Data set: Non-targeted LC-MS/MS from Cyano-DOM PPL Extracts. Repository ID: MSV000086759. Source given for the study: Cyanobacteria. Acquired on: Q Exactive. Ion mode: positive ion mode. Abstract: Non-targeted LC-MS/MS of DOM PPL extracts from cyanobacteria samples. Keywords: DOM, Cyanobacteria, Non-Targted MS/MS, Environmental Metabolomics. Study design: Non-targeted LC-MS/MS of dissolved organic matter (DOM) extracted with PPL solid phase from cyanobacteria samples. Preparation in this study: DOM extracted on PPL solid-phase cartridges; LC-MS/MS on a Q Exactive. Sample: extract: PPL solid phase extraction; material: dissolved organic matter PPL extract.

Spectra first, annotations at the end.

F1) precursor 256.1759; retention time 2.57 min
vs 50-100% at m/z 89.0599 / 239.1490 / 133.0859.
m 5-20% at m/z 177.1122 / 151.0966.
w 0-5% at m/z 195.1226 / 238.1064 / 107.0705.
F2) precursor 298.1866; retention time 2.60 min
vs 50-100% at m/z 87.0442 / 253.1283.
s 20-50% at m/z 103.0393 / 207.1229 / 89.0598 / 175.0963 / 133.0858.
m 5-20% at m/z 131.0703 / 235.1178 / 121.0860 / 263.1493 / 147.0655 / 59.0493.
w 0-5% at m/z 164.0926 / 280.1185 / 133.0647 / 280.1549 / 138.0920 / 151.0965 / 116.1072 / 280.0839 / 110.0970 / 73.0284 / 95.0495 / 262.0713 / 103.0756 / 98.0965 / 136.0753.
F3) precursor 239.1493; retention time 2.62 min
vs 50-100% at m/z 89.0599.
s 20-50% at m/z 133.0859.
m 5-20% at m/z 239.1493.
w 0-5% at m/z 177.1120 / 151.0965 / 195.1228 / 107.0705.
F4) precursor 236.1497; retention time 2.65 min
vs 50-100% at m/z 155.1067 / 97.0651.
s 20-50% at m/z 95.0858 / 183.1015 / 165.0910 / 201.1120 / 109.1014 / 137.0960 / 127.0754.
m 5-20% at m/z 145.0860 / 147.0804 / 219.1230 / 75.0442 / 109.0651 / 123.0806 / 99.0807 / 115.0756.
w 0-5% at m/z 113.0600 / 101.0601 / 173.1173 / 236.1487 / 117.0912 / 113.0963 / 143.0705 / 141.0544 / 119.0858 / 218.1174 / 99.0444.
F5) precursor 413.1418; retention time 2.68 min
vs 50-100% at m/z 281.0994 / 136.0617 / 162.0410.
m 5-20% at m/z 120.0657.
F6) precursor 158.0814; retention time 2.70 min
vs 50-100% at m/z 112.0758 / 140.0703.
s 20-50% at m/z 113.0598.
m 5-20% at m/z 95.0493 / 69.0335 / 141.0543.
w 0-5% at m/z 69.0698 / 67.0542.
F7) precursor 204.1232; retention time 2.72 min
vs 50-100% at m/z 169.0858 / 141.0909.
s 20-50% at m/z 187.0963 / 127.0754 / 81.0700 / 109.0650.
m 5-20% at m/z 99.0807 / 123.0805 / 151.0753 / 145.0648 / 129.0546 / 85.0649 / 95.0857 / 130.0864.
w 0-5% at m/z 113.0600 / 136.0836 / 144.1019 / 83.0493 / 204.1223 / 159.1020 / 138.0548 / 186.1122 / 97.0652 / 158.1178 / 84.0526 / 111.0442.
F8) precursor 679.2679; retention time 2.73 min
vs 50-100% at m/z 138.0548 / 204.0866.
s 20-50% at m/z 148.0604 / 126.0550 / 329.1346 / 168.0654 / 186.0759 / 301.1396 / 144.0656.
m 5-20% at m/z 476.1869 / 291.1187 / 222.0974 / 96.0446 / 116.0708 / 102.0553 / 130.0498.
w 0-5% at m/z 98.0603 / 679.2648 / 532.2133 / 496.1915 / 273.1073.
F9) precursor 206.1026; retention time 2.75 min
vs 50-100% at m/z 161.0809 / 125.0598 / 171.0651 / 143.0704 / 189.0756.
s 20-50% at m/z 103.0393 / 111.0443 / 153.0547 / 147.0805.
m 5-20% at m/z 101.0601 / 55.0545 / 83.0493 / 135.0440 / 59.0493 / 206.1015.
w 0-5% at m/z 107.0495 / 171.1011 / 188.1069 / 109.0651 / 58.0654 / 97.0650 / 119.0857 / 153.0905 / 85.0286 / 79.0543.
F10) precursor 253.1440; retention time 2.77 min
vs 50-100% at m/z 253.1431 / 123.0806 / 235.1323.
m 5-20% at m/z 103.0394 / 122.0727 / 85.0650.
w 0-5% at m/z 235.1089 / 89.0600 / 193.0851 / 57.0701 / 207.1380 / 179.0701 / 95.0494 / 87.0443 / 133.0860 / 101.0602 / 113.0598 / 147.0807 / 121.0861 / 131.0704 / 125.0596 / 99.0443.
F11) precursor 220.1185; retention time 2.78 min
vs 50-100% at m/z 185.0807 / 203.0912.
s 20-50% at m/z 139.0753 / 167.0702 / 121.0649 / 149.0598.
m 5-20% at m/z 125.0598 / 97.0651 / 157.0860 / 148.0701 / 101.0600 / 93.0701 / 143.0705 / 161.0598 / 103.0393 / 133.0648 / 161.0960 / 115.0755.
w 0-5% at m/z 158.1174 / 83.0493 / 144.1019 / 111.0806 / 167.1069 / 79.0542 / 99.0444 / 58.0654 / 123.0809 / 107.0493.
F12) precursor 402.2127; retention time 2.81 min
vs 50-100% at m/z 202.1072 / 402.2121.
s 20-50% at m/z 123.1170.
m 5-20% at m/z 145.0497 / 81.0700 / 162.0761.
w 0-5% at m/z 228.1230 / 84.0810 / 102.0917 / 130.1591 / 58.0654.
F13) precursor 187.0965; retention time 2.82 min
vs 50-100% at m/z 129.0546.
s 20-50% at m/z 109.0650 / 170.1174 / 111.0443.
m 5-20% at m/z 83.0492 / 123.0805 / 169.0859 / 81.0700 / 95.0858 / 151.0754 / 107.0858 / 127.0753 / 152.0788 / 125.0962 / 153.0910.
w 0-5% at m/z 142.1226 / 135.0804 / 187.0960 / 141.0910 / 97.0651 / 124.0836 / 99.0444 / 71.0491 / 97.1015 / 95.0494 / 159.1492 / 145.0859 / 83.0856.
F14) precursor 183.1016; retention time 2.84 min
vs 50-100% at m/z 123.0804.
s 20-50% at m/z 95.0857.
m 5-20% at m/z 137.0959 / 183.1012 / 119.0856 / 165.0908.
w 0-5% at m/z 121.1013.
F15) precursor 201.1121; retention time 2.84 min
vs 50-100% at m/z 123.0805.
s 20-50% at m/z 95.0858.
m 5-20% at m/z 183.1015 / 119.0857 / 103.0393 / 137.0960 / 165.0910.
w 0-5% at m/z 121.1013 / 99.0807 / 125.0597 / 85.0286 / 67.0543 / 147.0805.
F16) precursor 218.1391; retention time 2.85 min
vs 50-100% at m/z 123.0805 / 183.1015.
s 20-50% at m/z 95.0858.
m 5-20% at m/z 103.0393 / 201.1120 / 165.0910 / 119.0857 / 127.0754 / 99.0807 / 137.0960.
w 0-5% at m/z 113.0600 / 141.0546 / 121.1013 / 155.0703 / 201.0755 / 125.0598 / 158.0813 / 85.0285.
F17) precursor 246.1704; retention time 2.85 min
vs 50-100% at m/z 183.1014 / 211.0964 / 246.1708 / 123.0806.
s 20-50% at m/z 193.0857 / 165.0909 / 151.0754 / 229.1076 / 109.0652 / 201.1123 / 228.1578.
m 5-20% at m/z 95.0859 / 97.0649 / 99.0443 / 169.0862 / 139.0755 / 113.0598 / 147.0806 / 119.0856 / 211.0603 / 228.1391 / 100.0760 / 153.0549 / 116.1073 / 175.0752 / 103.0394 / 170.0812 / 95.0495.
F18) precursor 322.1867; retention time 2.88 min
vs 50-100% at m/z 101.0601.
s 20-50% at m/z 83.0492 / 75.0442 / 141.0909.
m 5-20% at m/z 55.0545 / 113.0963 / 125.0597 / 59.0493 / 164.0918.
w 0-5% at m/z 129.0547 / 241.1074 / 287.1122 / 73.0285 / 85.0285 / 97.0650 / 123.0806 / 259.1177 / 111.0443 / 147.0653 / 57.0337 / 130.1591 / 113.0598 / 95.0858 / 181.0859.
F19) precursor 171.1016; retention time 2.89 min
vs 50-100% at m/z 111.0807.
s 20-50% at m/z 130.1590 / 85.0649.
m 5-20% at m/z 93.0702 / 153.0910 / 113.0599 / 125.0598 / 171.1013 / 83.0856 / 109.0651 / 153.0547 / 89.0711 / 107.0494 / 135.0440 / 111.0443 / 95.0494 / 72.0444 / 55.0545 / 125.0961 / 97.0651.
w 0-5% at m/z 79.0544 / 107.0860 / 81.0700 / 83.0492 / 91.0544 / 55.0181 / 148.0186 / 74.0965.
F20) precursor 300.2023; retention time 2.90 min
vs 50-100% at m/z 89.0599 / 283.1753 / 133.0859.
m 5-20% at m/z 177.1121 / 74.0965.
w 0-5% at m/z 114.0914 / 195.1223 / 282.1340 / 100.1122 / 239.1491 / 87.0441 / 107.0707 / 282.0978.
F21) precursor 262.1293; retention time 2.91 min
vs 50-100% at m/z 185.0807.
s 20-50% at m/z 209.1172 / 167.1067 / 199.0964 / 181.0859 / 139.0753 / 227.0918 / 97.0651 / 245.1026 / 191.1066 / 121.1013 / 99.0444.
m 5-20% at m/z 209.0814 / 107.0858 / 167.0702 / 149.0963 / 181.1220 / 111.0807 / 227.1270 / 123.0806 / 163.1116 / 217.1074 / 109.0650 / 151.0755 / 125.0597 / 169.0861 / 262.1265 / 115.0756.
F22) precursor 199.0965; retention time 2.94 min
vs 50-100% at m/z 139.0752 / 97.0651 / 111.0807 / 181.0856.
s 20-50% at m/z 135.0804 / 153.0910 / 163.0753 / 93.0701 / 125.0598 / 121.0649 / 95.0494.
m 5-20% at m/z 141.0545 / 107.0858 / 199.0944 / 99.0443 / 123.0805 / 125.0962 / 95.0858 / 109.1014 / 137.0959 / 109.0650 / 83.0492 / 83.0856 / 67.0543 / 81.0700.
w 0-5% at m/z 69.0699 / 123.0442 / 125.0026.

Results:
F1 (256.1759): C10H22O6, seen as [M+NH4]+; assigned to pentaethylene glycol, OCCOCCOCCOCCOCCO.
Chance of each structure for C10H22O6 [M+NH4]+: pentaethylene glycol, OCCOCCOCCOCCOCCO 0.91; not listed 0.09
F2 (298.1866): C12H28NO7+; most likely C12H24O7 as [M+NH4]+. No structure assigned.
Chance of each structure for C12H24O7 [M+NH4]+: CCOC(=O)COCCOCCOCCOCCO 0.48; not listed 0.52
F3 (239.1493): Ion formula C10H23O6+; adduct and structure open.
F4 (236.1497): C10H22NO5+; most likely C10H18O5 as [M+NH4]+. No structure assigned.
F5 (413.1418): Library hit: N6-Threonylcarbamoyladenosine; C15H20N6O8; [M+H]+; CC(O)C(NC(=O)Nc1ncnc2c1ncn2C1OC(CO)C(O)C1O)C(=O)O.
F6 (158.0814): Ion formula C7H12NO3+; adduct and structure open.
F7 (204.1232): Ion formula C9H18NO4+; adduct and structure open.
F8 (679.2679): C27H42N4O16, seen as [M+H]+. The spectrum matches (NAG)(anNAM)-Ae, CC(=O)NC1C(OC2C3COC(O3)C(NC(C)=O)C2OC(C)C(=O)NC(C)C(=O)NC(CCC(=O)O)C(=O)O)OC(CO)C(O)C1O (MSI level 2).
F9 (206.1026): C8H16NO5+; most likely C8H12O5 as [M+NH4]+. No structure assigned.
F10 (253.1440): Peaks explained: 235.1323 C14H19O3+, 193.0851 C11H13O3+, 103.0394 C4H7O3+, 85.0650 C5H9O+. C14H21O4+; most likely C14H20O4 as [M+H]+. No structure assigned.
F11 (220.1185): Peaks explained: 203.0912 C9H15O5+, 185.0807 C9H13O4+, 167.0702 C9H11O3+, 139.0753 C8H11O2+. Ion formula C9H18NO5+; adduct and structure open.
F12 (402.2127): C19H32NO8+; most likely C19H31NO8 as [M+H]+. No structure assigned.
Chance of each structure for C19H31NO8 [M+H]+: CC1(C)CC(OC(=O)CCC(=O)O)CC(C)(C)N1CCOC(=O)CCC(=O)O (in silico) 0.22; not listed 0.78
F13 (187.0965): Assigned ions: 129.0546 C6H9O3+, 109.0650 C7H9O+. Ion formula C9H15O4+; adduct and structure open.
F14 (183.1016): Ion formula C10H15O3+; adduct and structure open.
F15 (201.1121): Ion formula C10H17O4+; adduct and structure open.
F16 (218.1391): Fragment formulas: 201.1120 C10H17O4+, 183.1015 C10H15O3+, 103.0393 C4H7O3+, 95.0858 C7H11+. Ion formula C10H20NO4+; adduct and structure open.
F17 (246.1704): Ion formula C12H24NO4+; adduct and structure open.
F18 (322.1867): C14H28NO7+; most likely C14H24O7 as [M+NH4]+. No structure assigned.
F19 (171.1016): Ion formula C9H15O3+; adduct and structure open.
F20 (300.2023): Fragments: 283.1753 C12H27O7+, 133.0859 C6H13O3+, 89.0599 C4H9O2+. C12H26O7, seen as [M+NH4]+; assigned to Hexaethylene glycol, OCCOCCOCCOCCOCCOCCO.
Chance of each structure for C12H26O7 [M+NH4]+: Hexaethylene glycol, OCCOCCOCCOCCOCCOCCO 0.94; not listed 0.06
F21 (262.1293): C11H20NO6+; most likely C11H16O6 as [M+NH4]+. No structure assigned.
F22 (199.0965): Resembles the [M+H]+ spectrum of Hydroxyphenyllactic acid (O=C(O)C(O)Cc1ccc(O)cc1, m/z 183.0652); the precursor differs by +CH4. (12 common, 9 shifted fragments) Ion C10H15O4+, neutral C10H14O4. The scaffold is a hypothesis. Co-elutes with F21, which gives this ion as a fragment: possibly formed in the source.
